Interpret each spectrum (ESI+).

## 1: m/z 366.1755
69.0335 <19.0> [C4H5O+]  71.0491 <4.0> [C4H7O+]  73.0283 <5.5> [C3H5O2+]  81.0334 <10.9> [C5H5O+]  85.0283 <100.0> [C4H5O2+]  87.0076 <25.5> [C3H3O3+]
97.0283 <30.5> [C5H5O2+]  99.0440 <14.7> [C5H7O2+]  105.0181 <71.9> [C3H5O4+]  109.0283 <30.8> [C6H5O2+]  127.0388 <89.9> [C6H7O3+]  129.0180 <3.4>
145.0493 <31.2> [C6H9O4+]  147.0285 <4.1> [C5H7O5+]  159.0286 <24.0> [C6H7O5+]  189.0392 <4.6> [C7H9O6+]  231.0495 <11.8>
What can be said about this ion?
C15H28NO9+; most likely C15H24O9 as [M+NH4]+. No structure assigned. Elutes at 5.6 min.
Chance of each structure for C15H24O9 [M+NH4]+: CCC=CCCOC1OC(COC(=O)CC(=O)O)C(O)C(O)C1O, p=0.43; none of these, p=0.57

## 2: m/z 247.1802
124.0868 <22.9>  132.0807 <2.8> [C9H10N+]  147.0917 <3.4> [C9H11N2+]  149.1072 <40.4> [C9H13N2+]  175.0387 <3.3>  176.9690 <3.4>
229.1700 <5.3> [C15H21N2+]  247.1801 <100.0> [C15H23N2O+ precursor]
Annotation?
C15H23N2O+; most likely C15H22N2O as [M+H]+. No structure assigned. Class: Pyridines and derivatives. Elutes at 5.3 min.
Chance of each structure for C15H22N2O [M+H]+: CCCCCC(=O)N1CCCC1c1cccnc1, p=0.44; CC(C)CCC(=O)N1CCCC1c1cccnc1 (in silico), p=0.05; none of these, p=0.51

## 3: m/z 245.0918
132.0806 <15.3> [C9H10N+]  159.0914 <100.0> [C10H11N2+]  160.0756 <5.8> [C10H10NO+]  170.0596 <4.2> [C11H8NO+]  184.0756 <17.0> [C12H10NO+]  185.0707 <37.3> [C11H9N2O+]
199.0863 <4.2> [C12H11N2O+]  200.0703 <9.9> [C12H10NO2+]  201.1018 <10.5> [C12H13N2O+]  227.0811 <31.2> [C13H11N2O2+]  245.0923 <6.1> [C13H13N2O3+ precursor]
Best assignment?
Composition C13H13N2O3+; not identified further. Elutes at 5.2 min.

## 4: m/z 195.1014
89.0595 <1.5>  105.0697 <2.6> [C8H9+]  121.0645 <1.3>  133.0284 <1.3>  133.0646 <1.6> [C9H9O+]  135.0801 <2.5> [C9H11O+]
148.0518 <1.7>  149.0595 <2.6> [C9H9O2+]  150.0673 <5.7> [C9H10O2+•]  151.0752 <1.7> [C9H11O2+]  162.0673 <2.1>  163.0751 <4.2> [C10H11O2+]
164.0830 <15.6> [C10H12O2+•]  165.0544 <11.4> [C9H9O3+]  165.0909 <3.3> [C10H13O2+]  180.0778 <39.5> [C10H12O3+•]  195.1013 <100.0> [C11H15O3+ precursor]
What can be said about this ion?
Composition C11H15O3+; not identified further. Elutes at 5.6 min.

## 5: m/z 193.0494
89.0384 <3.2>  117.0334 <4.4> [C8H5O+]  145.0282 <37.6> [C9H5O2+]  147.0436 <3.1>  163.0388 <19.0> [C9H7O3+]  175.0388 <100.0> [C10H7O3+]
What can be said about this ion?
Composition C10H9O4+; not identified further. Class: Cinnamic acids and derivatives. Elutes at 5.3 min.

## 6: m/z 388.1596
69.0335 <16.5> [C4H5O+]  73.0283 <4.6> [C3H5O2+]  81.0334 <8.8> [C5H5O+]  85.0283 <100.0> [C4H5O2+]  87.0075 <21.5> [C3H3O3+]  97.0283 <28.1> [C5H5O2+]
99.0439 <15.2> [C5H7O2+]  105.0181 <71.3> [C3H5O4+]  105.0698 <6.7> [C8H9+]  108.0442 <4.4>  109.0283 <29.8> [C6H5O2+]  127.0388 <94.0> [C6H7O3+]
145.0493 <35.9> [C6H9O4+]  147.0286 <4.4> [C5H7O5+]  159.0285 <21.2> [C6H7O5+]  189.0390 <5.1> [C7H9O6+]  213.0388 <3.2>  231.0494 <13.9> [C9H11O7+]
Best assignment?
C17H26NO9+; most likely C17H22O9 as [M+NH4]+. No structure assigned. Class: Organooxygen compounds. Elutes at 5.5 min.
Chance of each structure for C17H22O9 [M+NH4]+: O=C(O)CC(=O)OCC1OC(OCCc2ccccc2)C(O)C(O)C1O (in silico), p=0.15; none of these, p=0.85

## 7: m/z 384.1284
55.0180 <3.6>  69.0335 <25.6> [C4H5O+]  71.0490 <3.4>  73.0283 <5.5> [C3H5O2+]  81.0334 <13.3> [C5H5O+]  85.0283 <100.0> [C4H5O2+]
87.0076 <20.4> [C3H3O3+]  97.0283 <21.5> [C5H5O2+]  99.0439 <15.0> [C5H7O2+]  105.0181 <32.3> [C3H5O4+]  109.0283 <33.4> [C6H5O2+]  119.0729 <4.9>
127.0388 <69.4> [C6H7O3+]  129.0179 <5.5> [C5H5O4+]  136.0755 <89.6> [C8H10NO+]  145.0493 <12.1> [C6H9O4+]  159.0285 <18.3> [C6H7O5+]  231.0496 <3.7>
Which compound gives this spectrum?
Composition C17H22NO9+; not identified further. Elutes at 5.5 min.

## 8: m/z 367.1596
61.0285 <3.4>  69.0335 <22.6> [C4H5O+]  71.0491 <3.1>  73.0283 <3.1>  81.0334 <9.9> [C5H5O+]  85.0283 <100.0> [C4H5O2+]
87.0076 <41.0> [C3H3O3+]  97.0283 <24.6> [C5H5O2+]  99.0439 <11.4> [C5H7O2+]  105.0181 <80.0> [C3H5O4+]  109.0283 <26.4> [C6H5O2+]  127.0388 <69.6> [C6H7O3+]
129.0184 <3.1>  145.0493 <14.3> [C6H9O4+]  159.0285 <7.0> [C6H7O5+]  189.0395 <3.4>  231.0496 <4.8>
What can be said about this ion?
C15H27O10+; most likely C15H26O10 as [M+H]+. No structure assigned. Elutes at 5.1 min.
Chance of each structure for C15H26O10 [M+H]+: CCCCOCCOC1OC(COC(=O)CC(=O)O)C(O)C(O)C1O (in silico), p=0.15; none of these, p=0.85

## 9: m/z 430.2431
81.0698 <5.5> [C6H9+]  84.0807 <3.8>  102.0912 <4.9> [C5H12NO+]  115.0388 <8.2> [C5H7O3+]  123.1166 <27.2> [C9H15+]  159.0649 <18.8> [C7H11O4+]
176.0915 <5.1> [C7H14NO4+]  216.1227 <100.0> [C10H18NO4+]  242.1381 <4.6> [C12H20NO4+]  430.2427 <3.3> [C21H36NO8+ precursor]
Best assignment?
Composition C21H36NO8+; not identified further. Elutes at 5.2 min.

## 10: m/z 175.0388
88.0215 <7.8>  89.0385 <15.0> [C7H5+]  117.0335 <24.9> [C8H5O+]  119.0854 <5.2>  130.0318 <7.2>  135.0441 <16.7>
145.0283 <100.0> [C9H5O2+]  147.0441 <18.2> [C9H7O2+]  163.0388 <58.8>  175.0389 <72.7> [C10H7O3+ precursor]
Best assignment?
Composition C10H7O3+; not identified further. Class: Cinnamic acids and derivatives. Elutes at 5.3 min.

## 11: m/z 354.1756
69.0335 <17.6> [C4H5O+]  73.0285 <4.9> [C3H5O2+]  81.0334 <9.8> [C5H5O+]  85.0283 <100.0> [C4H5O2+]  87.0076 <25.8> [C3H3O3+]  97.0284 <31.8> [C5H5O2+]
99.0441 <14.3> [C5H7O2+]  105.0182 <84.7> [C3H5O4+]  109.0283 <32.7> [C6H5O2+]  127.0389 <91.7> [C6H7O3+]  129.0181 <3.9>  145.0494 <31.7> [C6H9O4+]
147.0285 <3.4>  159.0284 <15.2> [C6H7O5+]  189.0392 <3.8>  231.0494 <12.7>
Identity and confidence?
C14H28NO9+; most likely C14H24O9 as [M+NH4]+. No structure assigned. Class: Fatty Acyls. Elutes at 5.2 min.
Chance of each structure for C14H24O9 [M+NH4]+: CC(C)CCOC1OC(COC(=O)CC(=O)O)C(O)C(O)C1O (in silico), p=0.07; CCCCCOC1OC(COC(=O)CC(=O)O)C(O)C(O)C1O (in silico), p=0.05; none of these, p=0.88

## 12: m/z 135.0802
79.0541 <12.1> [C6H7+]  95.0490 <2.1>  103.0541 <10.9> [C8H7+]  105.0698 <56.8> [C8H9+]  107.0854 <2.2>  120.0568 <8.4> [C8H8O+•]
135.0802 <100.0> [C9H11O+ precursor]
What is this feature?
Composition C9H11O+; not identified further. Elutes at 5.5 min.

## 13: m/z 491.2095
167.0312 <4.7> [C6H8NaO4+]  203.0524 <8.6> [C6H12NaO6+]  311.1459 <13.5> [C14H24NaO6+]  329.1565 <100.0> [C14H26NaO7+]  491.2091 <49.6> [C20H36NaO12+ precursor]
Which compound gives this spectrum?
C20H36NaO12+; most likely C20H36O12 as [M+Na]+. No structure assigned. Elutes at 5.6 min.

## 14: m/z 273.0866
130.0650 <15.0> [C9H8N+]  132.0806 <9.2> [C9H10N+]  159.0914 <92.9> [C10H11N2+]  169.0761 <8.4> [C11H9N2+]  170.0600 <33.5> [C11H8NO+]  181.0758 <3.9>
183.0915 <8.9> [C12H11N2+]  184.0753 <28.8> [C12H10NO+]  185.0708 <41.7> [C11H9N2O+]  187.0865 <45.0> [C11H11N2O+]  188.0707 <7.9> [C11H10NO2+]  200.0704 <32.0> [C12H10NO2+]
201.1020 <27.4> [C12H13N2O+]  227.0813 <100.0> [C13H11N2O2+]  231.0766 <12.5> [C12H11N2O3+]  245.0917 <50.0> [C13H13N2O3+]  255.0757 <13.9> [C14H11N2O3+]  273.0861 <7.5> [C14H13N2O4+ precursor]
What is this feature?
Composition C14H13N2O4+; not identified further. Class: Carboxylic acids and derivatives. Elutes at 5.2 min.

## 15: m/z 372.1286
133.1014 <5.1> [C10H13+]  134.1046 <4.6>  137.0959 <3.2>  145.0283 <3.4>  163.0387 <18.6> [C9H7O3+]  175.0388 <100.0> [C10H7O3+]
193.0494 <35.7> [C10H9O4+]
Best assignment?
C16H22NO9+; most likely C16H18O9 as [M+NH4]+. No structure assigned. Elutes at 5.3 min.

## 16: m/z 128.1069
55.0544 <23.1> [C4H7+]  82.0650 <15.5> [C5H8N+]  83.0854 <100.0> [C6H11+]  84.0149 <7.7>  100.0754 <5.7> [C5H10NO+]  110.0596 <3.9>
110.1044 <4.8>  128.1069 <61.3> [C7H14NO+ precursor]
Annotation?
Composition C7H14NO+; not identified further. Elutes at 5.1 min.
Chance of each structure for C7H13NO [M+H]+: N-Cyclohexylformamide, O=CNC1CCCCC1, p=0.37; Cyclohexanecarboxamide, NC(=O)C1CCCCC1, p=0.06; none of these, p=0.57

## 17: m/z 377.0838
185.0419 <100.0> [C6H10NaO5+]  215.0312 <25.5> [C10H8NaO4+]  377.0839 <30.2> [C16H18NaO9+ precursor]
What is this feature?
C16H18NaO9+; most likely C16H18O9 as [M+Na]+. No structure assigned. Elutes at 5.3 min.
Chance of each structure for C16H18O9 [M+Na]+: Scopolin, COc1cc2ccc(=O)oc2cc1OC1OC(CO)C(O)C(O)C1O, p=0.22; COc1cc(=O)c2c(OC3OC(CO)C(O)C(O)C3O)cccc2o1, p=0.05; none of these, p=0.73

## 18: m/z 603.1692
181.0734 <14.8> [C10H10N2Na+]  227.0790 <8.7> [C11H12N2NaO2+]  269.0892 <100.0> [C13H14N2NaO3+]  313.0790 <43.7> [C14H14N2NaO5+]
What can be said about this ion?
Composition C28H28N4NaO10+; not identified further. Class: Carboxylic acids and derivatives. Elutes at 5.2 min.
Chance of each structure for C14H14N2O5 [2M+Na]+: Malonyltryptophan, O=C(O)CC(=O)NC(Cc1c[nH]c2ccccc12)C(=O)O, p=0.30; 2-oxopropanoyl 2-amino-3-(1H-indol-3-yl)propaneperoxoate, CC(=O)C(=O)OOC(=O)C(N)Cc1c[nH]c2ccccc12, p=0.03; none of these, p=0.67

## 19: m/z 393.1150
227.0526 <3.8>  271.0426 <6.7> [C9H12NaO8+]  307.1146 <27.8> [C14H20NaO6+]  331.1140 <3.7>  349.1252 <100.0> [C16H22NaO7+]  393.1148 <89.0> [C17H22NaO9+ precursor]
Which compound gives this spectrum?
C17H22NaO9+; most likely C17H22O9 as [M+Na]+. No structure assigned. Class: Organooxygen compounds. Elutes at 5.5 min.

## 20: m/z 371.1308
77.8917 <2.3>  133.1014 <11.6> [C10H13+]  137.0957 <3.5> [C9H13O+]  158.8221 <2.9>  158.8336 <4.2>  158.8866 <2.7>
223.8227 <2.5>  231.1650 <2.2>  285.1302 <16.8> [C12H22NaO6+]  327.1410 <54.0> [C14H24NaO7+]  371.1306 <100.0> [C15H24NaO9+ precursor]
Which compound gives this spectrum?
C15H24NaO9+; most likely C15H24O9 as [M+Na]+. No structure assigned. Class: Fatty Acyls. Elutes at 5.6 min.
Chance of each structure for C15H24O9 [M+Na]+: CCC=CCCOC1OC(COC(=O)CC(=O)O)C(O)C(O)C1O, p=0.45; none of these, p=0.55

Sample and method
Organism or sample type: Nicotiana benthamiana
Acquired on: Q Exactive
Genotype: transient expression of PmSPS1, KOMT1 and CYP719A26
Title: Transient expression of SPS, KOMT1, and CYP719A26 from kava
